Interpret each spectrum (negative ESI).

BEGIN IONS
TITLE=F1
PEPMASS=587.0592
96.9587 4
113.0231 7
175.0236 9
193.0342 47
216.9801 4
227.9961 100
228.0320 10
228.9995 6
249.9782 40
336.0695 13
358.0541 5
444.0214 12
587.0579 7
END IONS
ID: Unassigned. Collision energy 20.

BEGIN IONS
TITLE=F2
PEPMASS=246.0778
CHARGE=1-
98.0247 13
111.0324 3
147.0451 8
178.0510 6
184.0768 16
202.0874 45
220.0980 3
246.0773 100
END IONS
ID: C13H12NO4-; most likely C13H13NO4 as [M-H]-. No structure assigned. Collision energy 10.
Peak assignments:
98.0247 C4H4NO2-
147.0451 C9H7O2-
178.0510 C9H8NO3-
184.0768 C12H10NO-
202.0874 C12H12NO2-
246.0773 precursor
Possible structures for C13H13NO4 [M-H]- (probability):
2-(2,5-dihydroxypyrrol-1-yl)-3-phenylpropanoic acid, O=C(O)C(Cc1ccccc1)n1c(O)ccc1O: 19%
C=C1C(=O)NC(Cc2ccccc2)(C(=O)O)C1O: 3%
something else: 78%

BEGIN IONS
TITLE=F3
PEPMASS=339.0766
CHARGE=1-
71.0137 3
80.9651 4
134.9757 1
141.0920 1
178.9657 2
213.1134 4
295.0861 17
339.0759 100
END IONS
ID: C12H19O9S-; most likely C12H20O9S as [M-H]-. No structure assigned. Collision energy 15.
Peak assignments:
71.0137 C3H3O2-
80.9651 HO3S-
134.9757 C3H3O4S-
141.0920 C8H13O2-
178.9657 C4H3O6S-
213.1134 C11H17O4-
295.0861 C11H19O7S-
339.0759 precursor

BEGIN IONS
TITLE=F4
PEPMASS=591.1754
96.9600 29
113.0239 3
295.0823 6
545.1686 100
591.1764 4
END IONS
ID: No annotation. Collision energy 20.

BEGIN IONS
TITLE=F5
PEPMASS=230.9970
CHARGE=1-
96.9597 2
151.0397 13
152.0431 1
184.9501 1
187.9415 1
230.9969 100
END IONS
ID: C8H7O6S-; most likely C8H8O6S as [M-H]-. No structure assigned. Collision energy 10.
Peak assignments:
96.9597 HO4S-
151.0397 C8H7O3-
230.9969 precursor

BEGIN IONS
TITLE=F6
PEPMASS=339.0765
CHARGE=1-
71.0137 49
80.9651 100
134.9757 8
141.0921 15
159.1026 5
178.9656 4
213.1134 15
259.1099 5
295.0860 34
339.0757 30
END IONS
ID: C12H19O9S-; most likely C12H20O9S as [M-H]-. No structure assigned. Collision energy 25.
Peak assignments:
71.0137 C3H3O2-
80.9651 HO3S-
134.9757 C3H3O4S-
141.0921 C8H13O2-
159.1026 C8H15O3-
178.9656 C4H3O6S-
213.1134 C11H17O4-
295.0860 C11H19O7S-
339.0757 precursor

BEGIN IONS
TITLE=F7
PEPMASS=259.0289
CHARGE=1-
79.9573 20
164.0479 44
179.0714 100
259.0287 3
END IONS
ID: C10H11O6S-; most likely C10H12O6S as [M-H]-. No structure assigned. Likely class: Organic sulfuric acids and derivatives. Collision energy 25.
Peak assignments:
164.0479 C9H8O3-•
179.0714 C10H11O3-
259.0287 precursor
Possible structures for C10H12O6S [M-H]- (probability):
C=CCc1cc(OC)c(O)c(OS(=O)(=O)O)c1 (in silico): 6%
C=C(C)c1cc(OS(=O)(=O)O)c(OC)cc1O: 4%
something else: 90%

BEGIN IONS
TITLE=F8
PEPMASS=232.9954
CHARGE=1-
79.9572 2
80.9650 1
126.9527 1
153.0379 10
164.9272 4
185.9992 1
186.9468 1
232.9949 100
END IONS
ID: Ion formula C8H9O4S2-; adduct and structure open. Likely class: Organic sulfuric acids and derivatives. Collision energy 15.
Peak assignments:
80.9650 HO3S-
126.9527 CH3O3S2-
153.0379 C8H9OS-
185.9992 C7H6O4S-•
232.9949 precursor

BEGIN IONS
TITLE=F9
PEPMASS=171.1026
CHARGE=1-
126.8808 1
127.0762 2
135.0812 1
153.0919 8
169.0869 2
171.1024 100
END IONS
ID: C9H15O3-; most likely C9H16O3 as [M-H]-. No structure assigned. Collision energy 10.
Peak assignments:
127.0762 C7H11O2-
135.0812 C9H11O-
153.0919 C9H13O2-
171.1024 precursor
Possible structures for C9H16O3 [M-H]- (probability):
9-hydroperoxynon-2-enal, O=CC=CCCCCCCOO: 6%
Hexacyclonate, O=C(O)CC1(CO)CCCCC1: 5%
something else: 89%

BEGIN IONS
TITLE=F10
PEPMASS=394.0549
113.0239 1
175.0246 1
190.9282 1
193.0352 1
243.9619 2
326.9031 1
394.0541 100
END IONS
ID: Not annotated. Collision energy 10.

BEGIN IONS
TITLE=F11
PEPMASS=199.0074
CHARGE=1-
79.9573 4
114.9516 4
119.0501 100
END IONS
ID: C8H7O4S-; most likely C8H8O4S as [M-H]-. No structure assigned. Collision energy 40.
Peak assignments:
119.0501 C8H7O-
Possible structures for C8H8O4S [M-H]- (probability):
(3-ethenylphenyl)oxidanesulfonic acid, C=Cc1cccc(OS(=O)(=O)O)c1: 19%
4-vinylphenol sulfate, C=Cc1ccc(OS(=O)(=O)O)cc1: 10%
2-phenylethenyl hydrogen sulfate, O=S(=O)(O)OC=Cc1ccccc1: 4%
something else: 67%

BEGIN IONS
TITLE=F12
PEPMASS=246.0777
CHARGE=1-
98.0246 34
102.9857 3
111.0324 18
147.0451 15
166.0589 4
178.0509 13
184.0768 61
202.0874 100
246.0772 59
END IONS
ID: C13H12NO4-; most likely C13H13NO4 as [M-H]-. No structure assigned. Collision energy 15.
Peak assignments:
98.0246 C4H4NO2-
111.0324 C5H5NO2-•
147.0451 C9H7O2-
178.0509 C9H8NO3-
184.0768 C12H10NO-
202.0874 C12H12NO2-
246.0772 precursor
Possible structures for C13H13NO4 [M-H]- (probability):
2-(2,5-dihydroxypyrrol-1-yl)-3-phenylpropanoic acid, O=C(O)C(Cc1ccccc1)n1c(O)ccc1O: 19%
C=C1C(=O)NC(Cc2ccccc2)(C(=O)O)C1O: 3%
something else: 78%

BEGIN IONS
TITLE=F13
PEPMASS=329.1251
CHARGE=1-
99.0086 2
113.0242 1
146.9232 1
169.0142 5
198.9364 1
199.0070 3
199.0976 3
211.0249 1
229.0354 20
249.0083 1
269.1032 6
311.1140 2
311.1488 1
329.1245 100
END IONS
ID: Tentative composition C15H21O8-. Collision energy 20.
Peak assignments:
99.0086 C4H3O3-
169.0142 C7H5O5-
199.0976 C10H15O4-
211.0249 C9H7O6-
229.0354 C9H9O7-
269.1032 C13H17O6-
311.1140 C15H19O7-
329.1245 precursor

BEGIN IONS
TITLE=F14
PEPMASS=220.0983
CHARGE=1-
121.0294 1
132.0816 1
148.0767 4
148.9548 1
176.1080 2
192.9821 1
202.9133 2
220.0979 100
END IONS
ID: C12H14NO3-; most likely C12H15NO3 as [M-H]-. No structure assigned. Collision energy 10.
Peak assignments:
121.0294 C7H5O2-
132.0816 C9H10N-
148.0767 C9H10NO-
176.1080 C11H14NO-
220.0979 precursor

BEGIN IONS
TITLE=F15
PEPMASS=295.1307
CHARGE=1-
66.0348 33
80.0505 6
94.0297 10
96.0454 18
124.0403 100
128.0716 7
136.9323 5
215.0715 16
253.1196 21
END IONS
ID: C14H19N2O5-; most likely C14H20N2O5 as [M-H]-. No structure assigned. Collision energy 40.
Peak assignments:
66.0348 C4H4N-
80.0505 C5H6N-
94.0297 C5H4NO-
96.0454 C5H6NO-
124.0403 C6H6NO2-
128.0716 C6H10NO2-
215.0715 C13H11O3-
253.1196 C12H17N2O4-

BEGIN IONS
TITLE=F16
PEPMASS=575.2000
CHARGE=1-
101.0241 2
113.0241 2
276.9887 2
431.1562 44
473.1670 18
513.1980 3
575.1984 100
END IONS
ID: Ion formula C25H35O15-; adduct and structure open. Collision energy 15.
Peak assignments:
101.0241 C4H5O3-
431.1562 C19H27O11-
473.1670 C21H29O12-
513.1980 C24H33O12-
575.1984 precursor
Possible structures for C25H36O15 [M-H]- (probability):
CC(O)(CC(=O)O)CC(=O)OCC1OC(OCCc2ccc(O)cc2)C(OC2OCC(O)(CO)C2O)C(O)C1O: 21%
CC(O)(CC(=O)O)CC(=O)Oc1ccc(CCOC2OC(CO)C(O)C(O)C2OC2OCC(O)(CO)C2O)cc1: 8%
something else: 71%

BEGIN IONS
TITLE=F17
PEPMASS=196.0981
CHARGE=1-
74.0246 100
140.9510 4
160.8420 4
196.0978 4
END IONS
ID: C10H14NO3-; most likely C10H15NO3 as [M-H]-. No structure assigned. Collision energy 25.
Peak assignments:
74.0246 C2H4NO2-
196.0978 precursor

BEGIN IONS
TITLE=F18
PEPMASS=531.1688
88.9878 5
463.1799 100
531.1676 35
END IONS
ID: No confident match or formula. Collision energy 25.

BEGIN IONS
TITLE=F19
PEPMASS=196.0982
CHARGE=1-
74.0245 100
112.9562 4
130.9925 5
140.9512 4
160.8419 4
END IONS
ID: C10H14NO3-; most likely C10H15NO3 as [M-H]-. No structure assigned. Collision energy 30.
Peak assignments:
74.0245 C2H4NO2-

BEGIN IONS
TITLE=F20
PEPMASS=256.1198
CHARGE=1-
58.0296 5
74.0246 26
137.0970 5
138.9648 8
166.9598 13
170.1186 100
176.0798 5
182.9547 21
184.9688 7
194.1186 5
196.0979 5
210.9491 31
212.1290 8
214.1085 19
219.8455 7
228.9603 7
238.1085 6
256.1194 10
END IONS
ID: C12H18NO5-; most likely C12H19NO5 as [M-H]-. No structure assigned. Likely class: Carboxylic acids and derivatives. Collision energy 30.
Peak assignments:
58.0296 C2H4NO-
74.0246 C2H4NO2-
137.0970 C9H13O-
170.1186 C9H16NO2-
194.1186 C11H16NO2-
196.0979 C10H14NO3-
212.1290 C11H18NO3-
214.1085 C10H16NO4-
238.1085 C12H16NO4-
256.1194 precursor

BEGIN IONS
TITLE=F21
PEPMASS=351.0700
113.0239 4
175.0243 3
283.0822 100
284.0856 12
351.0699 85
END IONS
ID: No annotation. Collision energy 10.

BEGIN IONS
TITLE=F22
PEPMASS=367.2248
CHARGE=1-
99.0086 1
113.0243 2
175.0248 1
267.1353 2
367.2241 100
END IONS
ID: Ion formula C19H31N2O5-; adduct and structure open. Collision energy 15.
Peak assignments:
99.0086 C4H3O3-
113.0243 C5H5O3-
267.1353 C13H19N2O4-
367.2241 precursor

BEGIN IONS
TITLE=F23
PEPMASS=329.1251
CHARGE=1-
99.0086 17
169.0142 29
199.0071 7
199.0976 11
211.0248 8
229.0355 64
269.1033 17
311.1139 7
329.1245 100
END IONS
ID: Tentative composition C15H21O8-. Collision energy 25.
Peak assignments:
99.0086 C4H3O3-
169.0142 C7H5O5-
199.0976 C10H15O4-
211.0248 C9H7O6-
229.0355 C9H9O7-
269.1033 C13H17O6-
311.1139 C15H19O7-
329.1245 precursor

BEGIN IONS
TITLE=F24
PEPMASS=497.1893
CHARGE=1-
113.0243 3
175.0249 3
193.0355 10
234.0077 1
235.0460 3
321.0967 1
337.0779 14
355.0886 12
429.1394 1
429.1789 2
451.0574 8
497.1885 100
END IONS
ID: C20H33O14-; most likely C20H34O14 as [M-H]-. No structure assigned. Likely class: Fatty Acyls. Collision energy 15.
Peak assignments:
113.0243 C5H5O3-
175.0249 C6H7O6-
193.0355 C6H9O7-
235.0460 C8H11O8-
337.0779 C12H17O11-
355.0886 C12H19O12-
429.1394 C19H25O11-
497.1885 precursor
Possible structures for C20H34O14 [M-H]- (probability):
CCCCCC(CC(=O)O)OC1OC(COC2OC(C(=O)O)C(O)C(O)C2O)C(O)C(O)C1O (in silico): 15%
something else: 85%

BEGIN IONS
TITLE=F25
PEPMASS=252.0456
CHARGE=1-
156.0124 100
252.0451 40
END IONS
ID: C10H10N3O3S-; most likely C10H11N3O3S as [M-H]-. No structure assigned. Likely class: Benzene and substituted derivatives. Collision energy 15.
Peak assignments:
156.0124 C6H6NO2S-
252.0451 precursor

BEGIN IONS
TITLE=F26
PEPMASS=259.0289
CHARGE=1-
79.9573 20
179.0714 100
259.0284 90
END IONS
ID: C10H11O6S-; most likely C10H12O6S as [M-H]-. No structure assigned. Collision energy 15.
Peak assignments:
179.0714 C10H11O3-
259.0284 precursor

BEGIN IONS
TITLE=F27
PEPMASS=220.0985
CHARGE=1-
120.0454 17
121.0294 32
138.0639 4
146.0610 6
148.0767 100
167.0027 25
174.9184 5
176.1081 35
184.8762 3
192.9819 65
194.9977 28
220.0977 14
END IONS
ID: C12H14NO3-; most likely C12H15NO3 as [M-H]-. No structure assigned. Collision energy 30.
Peak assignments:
120.0454 C7H6NO-
121.0294 C7H5O2-
146.0610 C9H8NO-
148.0767 C9H10NO-
176.1081 C11H14NO-
220.0977 precursor

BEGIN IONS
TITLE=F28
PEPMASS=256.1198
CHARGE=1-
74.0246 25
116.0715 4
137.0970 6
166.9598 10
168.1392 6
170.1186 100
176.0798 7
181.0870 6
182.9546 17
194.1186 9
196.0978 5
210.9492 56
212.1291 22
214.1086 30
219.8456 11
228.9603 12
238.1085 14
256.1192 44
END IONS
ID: C12H18NO5-; most likely C12H19NO5 as [M-H]-. No structure assigned. Collision energy 25.
Peak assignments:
74.0246 C2H4NO2-
116.0715 C5H10NO2-
137.0970 C9H13O-
168.1392 C10H18NO-
170.1186 C9H16NO2-
181.0870 C10H13O3-
194.1186 C11H16NO2-
196.0978 C10H14NO3-
212.1291 C11H18NO3-
214.1086 C10H16NO4-
238.1085 C12H16NO4-
256.1192 precursor

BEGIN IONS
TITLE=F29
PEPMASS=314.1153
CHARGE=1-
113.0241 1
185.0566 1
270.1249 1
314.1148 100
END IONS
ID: C16H16N3O4-; most likely C16H17N3O4 as [M-H]-. No structure assigned. Collision energy 10.
Peak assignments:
113.0241 C5H5O3-
185.0566 C7H9N2O4-
270.1249 C15H16N3O2-
314.1148 precursor
Possible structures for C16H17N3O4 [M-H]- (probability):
PyroGlu-Trp, O=C1CCC(C(=O)NC(Cc2c[nH]c3ccccc23)C(=O)O)N1: 35%
Cc1nc(-c2cncc(C(=O)O)n2)ccc1OCC1(C)COC1: 4%
something else: 61%

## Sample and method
Study organism: Homo sapiens
Project: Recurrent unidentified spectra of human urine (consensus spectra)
